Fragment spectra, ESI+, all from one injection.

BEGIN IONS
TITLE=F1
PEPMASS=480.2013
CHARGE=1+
132.0441 551 C8H6NO+
133.0478 22
149.1322 21
150.0547 999 C8H8NO2+
151.0580 49
158.0597 330 C10H8NO+
159.0630 21
176.0703 296 C10H10NO2+
202.0494 127 C11H8NO3+
220.0600 803 C11H10NO4+
221.0634 53
226.0490 21
261.1480 135 C16H21O3+
297.0388 29
313.1428 72 C19H21O4+
331.1526 25
438.1845 46
439.1855 22
440.2026 60
444.1793 272 C27H26NO5+ loss of 2 H2O
445.1820 45
462.1896 235 C27H28NO6+ loss of H2O
463.1920 42
480.1992 434 C27H30NO7+ (precursor)
END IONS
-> Best ion formula, uncertain: C27H30NO7+. Eluted at 5.4 min.

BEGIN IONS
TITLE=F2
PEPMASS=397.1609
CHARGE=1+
323.1607 315 C19H24NaO3+ loss of C2H2O3
324.1640 45
351.1556 27
379.1505 999 C21H24NaO5+ loss of H2O
380.1538 138
397.1609 928 C21H26NaO6+ (precursor)
END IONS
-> Likely formula C21H26O6 ([M+Na]+, ion C21H26NaO6+). Eluted at 5.5 min.
Candidates for C21H26O6 [M+Na]+, with the chance of each: Ganotheaecoloid F, CC1=C(CCC(=CC(=O)c2cc(O)ccc2O)C(=O)O)C(C)(C)C(O)CC1: 16%; Cochlearol O, CC1(C)C(O)CC=C2CC(CC(=O)c3cc(O)ccc3O)(C(=O)O)CCC21: 5%; none of these: 79%

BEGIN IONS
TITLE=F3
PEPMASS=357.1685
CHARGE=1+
67.0542 22 C5H7+
81.0696 26 C6H9+
93.0696 65 C7H9+
105.0696 25 C8H9+
109.1009 33 C8H13+
133.1008 38
135.1165 42 C10H15+
159.1163 30 C12H15+
177.0541 24 C10H9O3+
189.0540 118 C11H9O3+
191.0333 29 C10H7O4+
191.0697 21 C11H11O3+
209.0437 22 C10H9O5+
217.0489 177 C12H9O4+
226.0980 22
235.0594 176 C12H11O5+
243.1008 29 C15H15O3+
257.1163 41 C16H17O3+
258.1241 39 C16H18O3+•
275.0907 21 C15H15O5+ loss of C6H10
279.1372 30 C19H19O2+ loss of C2H6O3
284.1035 27
301.1059 36 C17H17O5+ loss of C4H8
302.1137 103 C17H18O5+•
311.1631 119 C20H23O3+ loss of CH2O2
339.1578 388 C21H23O4+ loss of H2O
340.1611 44
357.1683 999 C21H25O5+ (precursor)
END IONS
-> Ion formula C21H25O5+; adduct and structure open. Eluted at 5.5 min.

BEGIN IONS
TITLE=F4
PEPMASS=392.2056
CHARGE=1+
149.0230 35
149.1321 41 C11H17+
217.0490 30
235.0596 64 C12H11O5+
302.1134 33
311.1636 35
329.1729 22
339.1581 180 C21H23O4+ loss of 2 H2O + NH3
351.1572 25
357.1686 999 C21H25O5+ loss of H2O + NH3
358.1721 113
360.1634 23
374.1587 40
375.1792 206 C21H27O6+ loss of NH3
376.1827 26
END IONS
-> Likely formula C21H26O6 ([M+NH4]+, ion C21H30NO6+). Eluted at 5.5 min.

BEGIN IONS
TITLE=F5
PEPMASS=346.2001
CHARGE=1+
81.0686 12
93.0685 19
107.0840 17
109.0997 21
123.0437 10 C7H7O2+
133.1008 9
135.1165 26 C10H15+
145.1009 9 C11H13+
149.1322 30 C11H17+
159.1163 9 C12H15+
166.0494 24 C8H8NO3+
168.0288 16 C7H6NO4+
168.0649 11 C8H10NO3+
177.0907 9 C11H13O2+
178.0495 18 C9H8NO3+
187.1477 9 C14H19+
196.0601 35 C9H10NO4+
196.0961 9 C10H14NO3+
212.0913 10 C10H14NO4+
224.0911 21 C11H14NO4+
291.1453 10
318.1700 11 C18H24NO4+ loss of C2H4
318.2050 128 C19H28NO3+ loss of CO
319.2087 17
327.1580 31
328.1606 30
328.1911 16 C20H26NO3+ loss of H2O
346.2002 999 C20H28NO4+ (precursor)
END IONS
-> Ion formula C20H28NO4+; adduct and structure open. Eluted at 5.5 min.

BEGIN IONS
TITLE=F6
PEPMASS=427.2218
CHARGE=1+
81.0698 31
85.0647 44 C5H9O+
93.0697 25
94.0286 213 C5H4NO+
95.0489 39
95.0854 29
107.0853 25
113.0594 31
113.0958 24
133.1008 29
138.0545 31
149.1321 34
233.0915 24
249.1631 24
261.1351 48
262.1801 26
267.1737 74 C19H23O+
285.1843 27
302.1742 27
304.1900 999 C18H26NO3+
305.1931 116
316.1898 804 C19H26NO3+
317.1931 103
391.2619 35
409.2117 681 C24H29N2O4+ loss of H2O
409.2715 90
410.2172 119
427.2184 63 C24H31N2O5+ (precursor)
END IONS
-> Level 4: C24H30N2O5 | [M+H]+. Eluted at 5.5 min.

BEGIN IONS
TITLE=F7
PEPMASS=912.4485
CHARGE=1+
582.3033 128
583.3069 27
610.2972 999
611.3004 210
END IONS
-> Not annotated. Eluted at 5.6 min.

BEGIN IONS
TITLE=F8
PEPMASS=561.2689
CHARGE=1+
70.0651 999 C4H8N+
116.0704 121 C5H10NO2+
120.0805 128 C8H10N+
141.1019 163 C7H13N2O+
142.0860 58 C7H12NO2+
169.0968 209 C8H13N2O2+
169.1332 106 C9H17N2O+
172.1116 149 C12H14N+
213.1230 32
217.1331 145 C13H17N2O+
243.1492 68 C15H19N2O+
245.1279 111 C14H17N2O2+
263.1381 70 C14H19N2O3+
268.1325 44 C17H18NO2+
271.1425 33
271.1790 41
284.1599 98 C13H22N3O4+
287.1633 37
296.1270 39
316.1910 34
365.1848 178 C22H25N2O3+
375.1692 67 C23H23N2O3+
393.1794 233 C23H25N2O4+
436.2222 45 C25H30N3O4+
464.2168 84 C26H30N3O5+ loss of C5H7NO
533.2745 174 C30H37N4O5+ loss of CO
534.2720 42
561.2642 200 C31H37N4O6+ (precursor)
END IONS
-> Likely formula C31H36N4O6 ([M+H]+, ion C31H37N4O6+). Likely class: Peptidomimetics. Eluted at 5.6 min.
Candidates for C31H36N4O6 [M+H]+, with the chance of each: CC1NC(=O)C2CCCN2C(=O)C(Cc2ccccc2)NC(=O)C(Cc2ccccc2)OC(=O)C2CCCN2C1=O (in silico): 18%; none of these: 82%

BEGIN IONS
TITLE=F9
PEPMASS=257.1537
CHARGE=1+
67.0542 196 C5H7+
79.0540 423 C6H7+
81.0697 48 C6H9+
95.0489 153 C6H7O+
150.0671 74 C9H10O2+•
155.0851 66 C12H11+
159.0800 42 C11H11O+ loss of C6H10O
161.0956 76 C11H13O+ loss of C6H8O
169.1007 40 C13H13+ loss of C4H8O2
173.0956 92 C12H13O+ loss of C5H8O
175.1113 61 C12H15O+ loss of C5H6O
177.0905 252 C11H13O2+ loss of C6H8
178.0983 283 C11H14O2+•
179.1060 126 C11H15O2+ loss of C6H6
187.1113 143 C13H15O+ loss of C4H6O
189.0905 86 C12H13O2+ loss of C5H8
197.1320 60 C15H17+ loss of C2H4O2
199.1112 27 C14H15O+ loss of C3H6O
200.1190 56 C14H16O+•
201.0904 46 C13H13O2+ loss of C4H8
201.1267 38 C14H17O+ loss of C3H4O
214.1345 27
215.1063 56 C14H15O2+ loss of C3H6
225.1268 133 C16H17O+ loss of CH4O
229.1240 30
229.1580 207 C16H21O+ loss of CO
242.1296 38
257.1529 999 C17H21O2+ (precursor)
END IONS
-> Ion formula C17H21O2+; adduct and structure open. Eluted at 5.6 min.

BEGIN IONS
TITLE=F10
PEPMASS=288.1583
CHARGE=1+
67.0542 15 C5H7+
79.0540 16 C6H7+
81.0697 21 C6H9+
88.0755 14 C4H10NO+
93.0697 30 C7H9+
95.0854 11 C7H11+
106.0861 16 C4H12NO2+
107.0853 18 C8H11+
109.1011 16 C8H13+
114.0183 14 C4H4NO3+
133.1009 18
135.1166 48 C10H15+
138.0183 209 C6H4NO3+
139.0387 14 C7H7O3+
149.1322 10 C11H17+
154.0494 14 C7H8NO3+
165.0543 105 C9H9O3+
166.0485 66
178.0497 13 C9H8NO3+
192.0648 10 C10H10NO3+ loss of C7H12
220.0963 38 C12H14NO3+ loss of C5H8
231.1010 11 C14H15O3+ loss of C3H7N
232.0962 10 C13H14NO3+ loss of C4H8
233.1031 45
234.1103 12
260.1641 29 C16H22NO2+ loss of CO
270.1488 17 C17H20NO2+ loss of H2O
288.1588 999 C17H22NO3+ (precursor)
END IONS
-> Ion formula C17H22NO3+; adduct and structure open. Eluted at 5.7 min.

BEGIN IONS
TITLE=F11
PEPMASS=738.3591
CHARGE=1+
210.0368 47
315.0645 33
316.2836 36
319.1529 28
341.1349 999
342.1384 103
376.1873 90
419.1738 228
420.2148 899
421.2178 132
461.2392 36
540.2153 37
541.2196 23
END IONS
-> Not annotated. Eluted at 5.7 min.

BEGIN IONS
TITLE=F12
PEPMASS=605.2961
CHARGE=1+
70.0651 999 C4H8N+
71.0684 23
72.0807 26
116.0703 120 C5H10NO2+
120.0805 72 C8H10N+
169.1332 405 C9H17N2O+
170.1171 23
170.1364 22
172.1116 29
197.1281 157 C10H17N2O2+
213.1228 41 C10H17N2O3+
244.0962 34
245.1280 22
262.1067 78 C14H16NO4+
263.1382 46 C14H19N2O3+
266.1171 28
284.1274 42 C17H18NO3+
294.1121 38
312.1223 174 C18H18NO4+
312.1906 39
381.1797 88 C22H25N2O4+
391.1642 52 C23H23N2O4+
409.1748 447 C23H25N2O5+
410.1778 60
506.2264 26
508.2429 32
577.3006 93 C32H41N4O6+ loss of CO
605.2959 191 C33H41N4O7+ (precursor)
END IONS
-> Likely formula C33H40N4O7 ([M+H]+, ion C33H41N4O7+). Likely class: Peptidomimetics. Eluted at 5.8 min.

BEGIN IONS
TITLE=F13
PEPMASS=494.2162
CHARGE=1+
79.0540 40 C6H7+
105.0697 66 C8H9+
107.0853 51 C8H11+
120.0805 232 C8H10N+
130.0649 230 C9H8N+
133.1009 51
147.1165 53
172.0753 80 C11H10NO+
176.0702 64 C10H10NO2+
177.9986 41 C4H4NO7+
189.1269 70 C13H17O+
199.1112 51 C14H15O+
200.0701 69 C12H10NO2+
216.0651 98 C12H10NO3+
217.1217 81 C14H17O2+
218.0807 102 C12H12NO3+
233.1168 349 C14H17O3+
246.0755 451 C13H12NO4+
262.0705 86 C13H12NO5+
317.1932 41
327.1090 116 C18H17NO5+•
346.1427 65 C22H20NO3+
392.1482 375 C23H22NO5+
393.1520 48
434.1950 999 C26H28NO5+ loss of C2H4O2
435.1983 140
465.1493 47
494.2166 156 C28H32NO7+ (precursor)
END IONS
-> Ion formula C28H32NO7+; adduct and structure open. Eluted at 5.8 min.

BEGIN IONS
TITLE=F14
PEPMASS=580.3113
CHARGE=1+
70.0651 999 C4H8N+
98.0963 44 C6H12N+
119.0853 70 C9H11+
120.0805 70 C8H10N+
169.1332 436 C9H17N2O+
172.1117 118 C12H14N+
184.0731 186
197.1281 165 C10H17N2O2+
268.1332 76 C17H18NO2+
268.1650 93 C13H22N3O3+
271.1806 40
286.1757 94 C13H24N3O4+
296.1275 43 C18H18NO3+
339.1699 48 C20H23N2O3+
393.1751 102 C18H25N4O6+
411.1912 76 C23H27N2O5+
421.2107 67 C25H29N2O4+
436.2229 47 C25H30N3O4+
492.2480 117 C28H34N3O5+ loss of C3H8N2O
498.2842 110
532.1467 53
533.1409 71
535.2904 139 C30H39N4O5+ loss of CH3NO
544.1470 52
545.1420 76
562.1541 46
563.1543 72
563.2843 175 C31H39N4O6+ loss of NH3
END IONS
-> Likely formula C31H38N4O6 ([M+NH4]+, ion C31H42N5O6+). Likely class: Peptidomimetics. Eluted at 5.9 min.
Candidates for C31H38N4O6 [M+NH4]+, with the chance of each: CC1NC(=O)C(C(C)C)NC(=O)C2CCCN2C(=O)C(Cc2ccccc2)NC(=O)C(Cc2ccccc2)OC1=O (in silico): 18%; none of these: 82%

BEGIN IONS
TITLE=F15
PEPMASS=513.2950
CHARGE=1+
86.0599 28
168.1016 21
261.1496 25
286.1797 56 C18H24NO2+
304.1901 999 C18H26NO3+
305.1934 97
316.1899 117 C19H26NO3+
346.2005 113 C20H28NO4+
453.2739 23
471.2843 176 C27H39N2O5+ loss of C2H2O
472.2873 27
495.2846 123 C29H39N2O5+ loss of H2O
513.2945 107 C29H41N2O6+ (precursor)
END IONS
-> Ion formula C29H41N2O6+; adduct and structure open. Eluted at 5.9 min.

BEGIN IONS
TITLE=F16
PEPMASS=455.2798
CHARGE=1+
69.0699 666 C5H9+
71.0491 399
71.0855 466 C5H11+
81.0698 967 C6H9+
83.0854 613 C6H11+
85.0647 378
93.0697 517 C7H9+
95.0854 899 C7H11+
97.0645 400 C6H9O+
99.0803 540 C6H11O+
107.0854 838 C8H11+
109.1010 822 C8H13+
111.0802 364 C7H11O+
119.0855 393 C9H11+
121.1010 816
123.1166 732 C9H15+
133.1010 411
135.1166 999 C10H15+
137.1323 396 C10H17+
149.1323 601 C11H17+
161.1322 565 C12H17+
165.1272 394 C11H17O+
179.1428 399
189.0909 583
203.1068 396
229.1222 378
419.2550 434
437.2668 939 C28H37O4+ loss of H2O
END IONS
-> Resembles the [M+H-H2O]+ spectrum of FA 18:2;O (m/z 279.2319); the precursor differs by +C10H8O3. (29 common, 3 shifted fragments) Ion formula C28H39O5+. The scaffold is a hypothesis. Eluted at 6.0 min.

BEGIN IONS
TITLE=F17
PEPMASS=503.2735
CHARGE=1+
58.0653 77 C3H8N+
84.0443 33 C4H6NO+
84.0807 32 C5H10N+
86.0963 81 C5H12N+
132.1017 65 C6H14NO2+
135.1166 24 C10H15+
138.0911 52 C8H12NO+
149.1323 36 C11H17+
169.1333 43 C9H17N2O+
197.1282 64 C10H17N2O2+
215.1387 42 C10H19N2O3+
219.1376 27 C14H19O2+
239.1387 34 C12H19N2O3+
243.1336 141 C11H19N2O4+
261.1481 50 C16H21O3+
267.1333 53 C13H19N2O4+
285.1438 95 C13H21N2O5+
300.1589 31 C18H22NO3+
328.1538 130 C19H22NO4+
344.1848 83 C20H26NO4+
356.2212 359 C22H30NO3+
357.2264 38
372.1794 39 C21H26NO5+
390.1903 40 C21H28NO6+
402.2268 48 C23H32NO5+
425.2677 25
459.2476 32 C25H35N2O6+ loss of C2H4O
503.2741 999 C27H39N2O7+ (precursor)
END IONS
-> Ion C27H39N2O7+; neutral C27H38N2O7, RDBE 10; structure open. Eluted at 6.0 min.

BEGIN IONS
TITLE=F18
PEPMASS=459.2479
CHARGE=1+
69.0698 29 C5H9+
81.0697 38 C6H9+
84.0806 36 C5H10N+
86.0962 77 C5H12N+
93.0697 21 C7H9+
95.0853 26 C7H11+
107.0853 27 C8H11+
119.0853 27 C9H11+
135.1165 31 C10H15+
138.0910 67 C8H12NO+
149.1322 24 C11H17+
182.0808 23 C9H12NO3+
195.1127 27 C10H15N2O2+
199.1077 23 C9H15N2O3+
213.1240 20 C10H17N2O3+
219.1373 22 C14H19O2+
223.1073 31 C11H15N2O3+
241.1178 117 C11H17N2O4+
300.1589 26 C18H22NO3+
346.1638 169 C19H24NO5+
356.2210 286 C22H30NO3+
357.2245 37
359.6723 25
399.2126 22
400.2108 24 C23H30NO5+ loss of C2H5NO
431.2532 39 C24H35N2O5+ loss of CO
442.0912 33
459.2478 999 C25H35N2O6+ (precursor)
END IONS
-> Ion formula C25H35N2O6+; adduct and structure open. Eluted at 6.0 min.

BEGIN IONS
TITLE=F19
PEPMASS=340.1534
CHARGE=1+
62.0602 21 C2H8NO+
67.0542 37 C5H7+
69.0699 9
79.0541 9
81.0697 23 C6H9+
91.0540 15
93.0696 16
95.0853 25 C7H11+
107.0853 11
109.1010 9
133.1008 28
135.1165 15
149.1321 33 C11H17+
159.1165 16
186.0548 16
215.1460 10
218.0444 15
252.1008 9
272.0914 11
285.0988 21
294.1473 22
298.2724 10
312.1585 444 C19H22NO3+ loss of CO
313.1618 54
321.2626 12
322.1429 78 C20H20NO3+ loss of H2O
323.1452 11
340.1532 999 C20H22NO4+ (precursor)
END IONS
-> Likely formula C20H21NO4 ([M+H]+, ion C20H22NO4+). Eluted at 6.0 min.

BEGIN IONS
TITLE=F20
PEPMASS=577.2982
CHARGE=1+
138.0523 16 C5H9NNaO2+
237.1204 19 C10H18N2NaO3+
284.1241 10 C12H18N3O5+
295.1044 37 C15H16N2NaO3+
334.1727 56 C15H25N3NaO4+
335.1756 6
348.1665 22 C19H23N3NaO2+
381.1771 36
394.1724 82 C20H25N3NaO4+
395.1744 10
434.2400 38 C24H33N3NaO3+
435.2436 6
452.2510 7 C24H35N3NaO4+
463.2317 6
480.2457 50 C25H35N3NaO5+ loss of C5H7NO
481.2480 8
491.2252 163 C25H32N4NaO5+ loss of C5H10O
492.2283 25
533.3071 9 C29H42N4NaO4+ loss of CO2
549.3038 46 C29H42N4NaO5+ loss of CO
550.3078 9
577.2979 999 C30H42N4NaO6+ (precursor)
END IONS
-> Likely formula C30H42N4O6 ([M+Na]+, ion C30H42N4NaO6+). Likely class: Peptidomimetics. Eluted at 6.1 min.
Candidates for C30H42N4O6 [M+Na]+, with the chance of each: CC(C)CC1OC(=O)C2CCCN2C(=O)C(C(C)C)NC(=O)C2CCCN2C(=O)C(Cc2ccccc2)NC1=O (in silico): 12%; CCC(C)C1NC(=O)C(Cc2ccccc2)OC(=O)C2CCCN2C(=O)C(C(C)C)NC(=O)C2CCCN2C1=O (in silico): 5%; none of these: 83%

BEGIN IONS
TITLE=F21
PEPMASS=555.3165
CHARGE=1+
69.0699 24
70.0651 999 C4H8N+
116.0704 109 C5H10NO2+
120.0805 166 C8H10N+
169.1332 493 C9H17N2O+
170.1172 23
172.1117 51 C12H14N+
197.1281 195 C10H17N2O2+
212.1277 74 C11H18NO3+
213.1227 106 C10H17N2O3+
216.1381 24
229.1543 51 C11H21N2O3+
234.1480 29
262.1431 27
271.1799 28
312.1909 44 C15H26N3O4+
331.2007 271 C19H27N2O3+
332.2045 26
341.1849 76 C20H25N2O3+
359.1956 328 C20H27N2O4+
360.1989 30
428.2538 52 C24H34N3O4+
430.2690 21
456.2483 42 C25H34N3O5+ loss of C5H9NO
458.2638 51 C25H36N3O5+ loss of C5H7NO
527.3217 170 C29H43N4O5+ loss of CO
528.3257 22
555.3163 231 C30H43N4O6+ (precursor)
END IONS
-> Likely formula C30H42N4O6 ([M+H]+, ion C30H43N4O6+). Likely class: Peptidomimetics. Eluted at 6.1 min.

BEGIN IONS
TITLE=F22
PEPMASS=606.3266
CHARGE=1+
70.0651 999 C4H8N+
116.0705 75 C5H10NO2+
120.0806 133 C8H10N+
169.1332 440 C9H17N2O+
172.1113 61 C12H14N+
197.1281 160 C10H17N2O2+
213.1231 93 C10H17N2O3+
246.1115 69 C14H16NO3+
263.1383 45 C14H19N2O3+
268.1334 54 C17H18NO2+
271.1807 43 C17H23N2O+
296.1270 49 C18H18NO3+
312.1918 50 C15H26N3O4+
354.2042 32
365.1847 306 C22H25N2O3+
366.1882 38
375.1695 65 C23H23N2O3+
393.1801 390 C23H25N2O4+
394.1832 38
462.2379 62 C27H32N3O4+
464.2530 33
490.2327 37
492.2477 80 C28H34N3O5+
547.2766 78
561.3051 176 C32H41N4O5+ loss of CH3NO
562.3104 37
589.3010 551 C33H41N4O6+ loss of NH3
590.3045 118
END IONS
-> Likely formula C33H40N4O6 ([M+NH4]+, ion C33H44N5O6+). Likely class: Peptidomimetics. Eluted at 6.2 min.
Candidates for C33H40N4O6 [M+NH4]+, with the chance of each: CC(C)C1NC(=O)C2CCCN2C(=O)C(Cc2ccccc2)NC(=O)C(Cc2ccccc2)OC(=O)C2CCCN2C1=O (in silico): 22%; none of these: 78%

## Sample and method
Sample origin: Alternaria
MS platform: Q Exactive
Preparation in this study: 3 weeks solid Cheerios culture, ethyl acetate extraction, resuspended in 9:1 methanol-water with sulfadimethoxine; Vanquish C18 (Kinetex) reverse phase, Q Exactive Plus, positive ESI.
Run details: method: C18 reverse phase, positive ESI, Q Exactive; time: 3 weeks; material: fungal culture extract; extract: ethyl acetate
Study: Chemical and Genetic Fungal Diversity
